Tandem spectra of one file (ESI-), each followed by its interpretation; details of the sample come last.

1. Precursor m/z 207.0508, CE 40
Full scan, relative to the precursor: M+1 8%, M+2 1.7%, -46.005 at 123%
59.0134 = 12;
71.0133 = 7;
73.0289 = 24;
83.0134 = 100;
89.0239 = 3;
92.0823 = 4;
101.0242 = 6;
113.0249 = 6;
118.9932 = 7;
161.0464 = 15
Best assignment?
Ion formula C7H11O7-; adduct and structure open. Retention 1.5 min.

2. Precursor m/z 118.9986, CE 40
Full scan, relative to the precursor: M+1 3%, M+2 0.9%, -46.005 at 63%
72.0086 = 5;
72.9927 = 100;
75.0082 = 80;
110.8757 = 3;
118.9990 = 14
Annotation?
Ion formula C3H3O5-; adduct and structure open. Retention 0.6 min.

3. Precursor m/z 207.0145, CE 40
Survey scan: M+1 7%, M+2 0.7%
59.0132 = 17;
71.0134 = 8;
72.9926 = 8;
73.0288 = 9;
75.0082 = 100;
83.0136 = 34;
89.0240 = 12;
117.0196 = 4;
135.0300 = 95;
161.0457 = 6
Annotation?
Assigned ions: 135.0300 C4H7O5-, 83.0136 C4H3O2-, 75.0082 C2H3O3-. C6H7O8-; most likely C6H8O8 as [M-H]-. No structure assigned. Retention 1.0 min.
Possible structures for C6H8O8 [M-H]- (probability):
  3,4-dihydroxy-2-oxalooxybutanoic acid, O=C(O)C(=O)OC(C(=O)O)C(O)CO (0.37)
  2,3-dihydroxy-4-oxalooxybutanoic acid, O=C(O)C(=O)OCC(O)C(O)C(=O)O (in silico) (0.07)
  2,4-dihydroxy-3-oxalooxybutanoic acid, O=C(O)C(=O)OC(CO)C(O)C(=O)O (in silico) (0.03)
  other (0.53)

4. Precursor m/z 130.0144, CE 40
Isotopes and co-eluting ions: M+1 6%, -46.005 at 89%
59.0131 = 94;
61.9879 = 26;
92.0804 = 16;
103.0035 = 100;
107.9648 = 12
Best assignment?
Peaks explained: 103.0035 C3H3O4-, 59.0131 C2H3O2-. Ion formula C4H4NO4-; adduct and structure open. Retention 0.5 min.

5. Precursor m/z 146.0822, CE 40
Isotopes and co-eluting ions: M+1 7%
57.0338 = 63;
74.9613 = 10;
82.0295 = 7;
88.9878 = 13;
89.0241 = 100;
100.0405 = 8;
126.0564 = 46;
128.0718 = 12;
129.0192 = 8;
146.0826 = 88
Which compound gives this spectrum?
Ion formula C6H12NO3-; adduct and structure open. Retention 1.2 min.

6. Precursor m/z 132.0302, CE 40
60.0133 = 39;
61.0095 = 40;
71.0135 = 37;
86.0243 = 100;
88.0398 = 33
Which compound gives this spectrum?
Fragment formulas: 88.0398 C3H6NO2-, 86.0243 C3H4NO2-, 71.0135 C3H3O2-. Ion formula C4H6NO4-; adduct and structure open. Retention 0.3 min.

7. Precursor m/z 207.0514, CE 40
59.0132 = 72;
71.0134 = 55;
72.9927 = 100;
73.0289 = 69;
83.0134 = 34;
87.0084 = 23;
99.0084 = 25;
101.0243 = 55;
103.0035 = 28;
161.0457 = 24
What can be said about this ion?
Ion formula C7H11O7-; adduct and structure open. Retention 0.7 min.

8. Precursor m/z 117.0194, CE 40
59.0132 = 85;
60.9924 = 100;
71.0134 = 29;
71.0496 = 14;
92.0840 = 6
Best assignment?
Ion formula C4H5O4-; adduct and structure open. Retention 1.4 min.

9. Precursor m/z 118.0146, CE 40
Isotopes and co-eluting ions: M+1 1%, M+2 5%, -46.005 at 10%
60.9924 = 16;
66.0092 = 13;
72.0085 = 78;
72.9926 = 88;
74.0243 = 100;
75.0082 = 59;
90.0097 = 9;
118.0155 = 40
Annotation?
Ion formula C3H4NO4-; adduct and structure open. Retention 0.1 min.

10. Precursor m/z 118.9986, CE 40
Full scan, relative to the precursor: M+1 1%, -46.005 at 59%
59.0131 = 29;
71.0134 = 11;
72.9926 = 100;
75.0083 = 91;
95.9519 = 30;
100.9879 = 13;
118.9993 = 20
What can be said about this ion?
Ion formula C3H3O5-; adduct and structure open. Retention 1.4 min.

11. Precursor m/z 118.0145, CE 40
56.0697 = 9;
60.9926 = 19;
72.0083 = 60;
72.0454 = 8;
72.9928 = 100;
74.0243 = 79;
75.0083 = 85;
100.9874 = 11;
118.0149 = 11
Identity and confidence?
Ion formula C3H4NO4-; adduct and structure open. Retention 0.5 min.

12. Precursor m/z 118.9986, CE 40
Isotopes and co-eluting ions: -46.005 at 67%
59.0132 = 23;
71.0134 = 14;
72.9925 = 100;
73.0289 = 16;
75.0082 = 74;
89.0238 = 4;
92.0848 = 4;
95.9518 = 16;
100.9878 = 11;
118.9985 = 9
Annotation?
Fragment formulas: 75.0082 C2H3O3-, 72.9925 C2HO3-. Ion formula C3H3O5-; adduct and structure open. Retention 1.2 min.

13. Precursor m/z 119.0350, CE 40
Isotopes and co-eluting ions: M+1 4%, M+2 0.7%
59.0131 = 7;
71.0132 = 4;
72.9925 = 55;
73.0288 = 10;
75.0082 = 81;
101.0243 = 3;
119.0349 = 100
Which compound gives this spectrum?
Fragment formulas: 101.0243 C4H5O3-, 75.0082 C2H3O3-, 73.0288 C3H5O2-, 72.9925 C2HO3-, 71.0132 C3H3O2-, 59.0131 C2H3O2-. Ion formula C4H7O4-; adduct and structure open. Likely class: Organooxygen compounds. Retention 1.0 min.

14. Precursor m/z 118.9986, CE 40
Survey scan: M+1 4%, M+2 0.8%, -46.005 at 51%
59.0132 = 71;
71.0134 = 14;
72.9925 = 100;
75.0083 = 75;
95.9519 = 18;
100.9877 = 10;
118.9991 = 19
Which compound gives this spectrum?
Ion formula C3H3O5-; adduct and structure open. Retention 1.1 min.

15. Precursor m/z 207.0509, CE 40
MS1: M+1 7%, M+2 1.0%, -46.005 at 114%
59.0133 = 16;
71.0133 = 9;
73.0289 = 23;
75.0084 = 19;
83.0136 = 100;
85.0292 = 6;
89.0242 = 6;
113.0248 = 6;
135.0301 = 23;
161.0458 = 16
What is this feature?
Ion formula C7H11O7-; adduct and structure open. Retention 1.1 min.

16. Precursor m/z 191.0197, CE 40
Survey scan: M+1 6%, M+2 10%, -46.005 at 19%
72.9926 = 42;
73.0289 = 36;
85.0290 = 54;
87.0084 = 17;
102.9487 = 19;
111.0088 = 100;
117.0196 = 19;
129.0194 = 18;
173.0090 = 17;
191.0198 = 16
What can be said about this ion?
Ion formula C6H7O7-; adduct and structure open. Likely class: Carboxylic acids and derivatives. Retention 1.1 min.

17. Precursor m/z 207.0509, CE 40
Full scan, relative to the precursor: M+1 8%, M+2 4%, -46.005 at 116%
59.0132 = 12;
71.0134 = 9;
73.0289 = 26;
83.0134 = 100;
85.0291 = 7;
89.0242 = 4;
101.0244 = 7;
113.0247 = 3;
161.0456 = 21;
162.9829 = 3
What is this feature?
Fragment formulas: 161.0456 C6H9O5-, 83.0134 C4H3O2-, 73.0289 C3H5O2-, 59.0132 C2H3O2-. Ion formula C7H11O7-; adduct and structure open. Retention 1.3 min.

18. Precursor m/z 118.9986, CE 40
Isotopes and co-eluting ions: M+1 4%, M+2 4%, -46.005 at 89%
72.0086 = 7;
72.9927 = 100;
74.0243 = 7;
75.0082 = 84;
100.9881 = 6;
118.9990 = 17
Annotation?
Ion formula C3H3O5-; adduct and structure open. Retention 0.2 min.

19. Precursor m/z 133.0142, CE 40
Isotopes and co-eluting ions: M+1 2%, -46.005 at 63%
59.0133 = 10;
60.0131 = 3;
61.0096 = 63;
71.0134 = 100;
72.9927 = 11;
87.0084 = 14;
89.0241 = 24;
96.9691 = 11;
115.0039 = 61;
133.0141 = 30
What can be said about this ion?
Assigned ions: 115.0039 C4H3O4-, 71.0134 C3H3O2-. Ion formula C4H5O5-; adduct and structure open. Retention 1.1 min.

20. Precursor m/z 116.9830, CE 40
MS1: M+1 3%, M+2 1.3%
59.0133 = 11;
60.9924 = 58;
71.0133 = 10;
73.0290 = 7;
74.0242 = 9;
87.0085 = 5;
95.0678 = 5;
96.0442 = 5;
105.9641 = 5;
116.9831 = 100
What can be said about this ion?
C3HO5-; most likely C3H2O5 as [M-H]-. No structure assigned. Retention 0.9 min.
Possible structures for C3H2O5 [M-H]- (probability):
  O=C1OC(=O)C(O)O1 (in silico) (0.15)
  carboxy 2-oxoacetate, O=CC(=O)OC(=O)O (0.12)
  other (0.73)

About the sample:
Sample origin: Canis lupus familiaris
MS platform: Thermo Q Exactive Orbitrap
Study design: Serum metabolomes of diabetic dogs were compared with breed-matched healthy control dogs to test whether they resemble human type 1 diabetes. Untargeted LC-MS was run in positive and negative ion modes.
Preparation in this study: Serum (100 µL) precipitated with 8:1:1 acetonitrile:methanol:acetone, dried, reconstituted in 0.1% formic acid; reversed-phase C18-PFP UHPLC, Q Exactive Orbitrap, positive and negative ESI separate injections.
Material: serum
Run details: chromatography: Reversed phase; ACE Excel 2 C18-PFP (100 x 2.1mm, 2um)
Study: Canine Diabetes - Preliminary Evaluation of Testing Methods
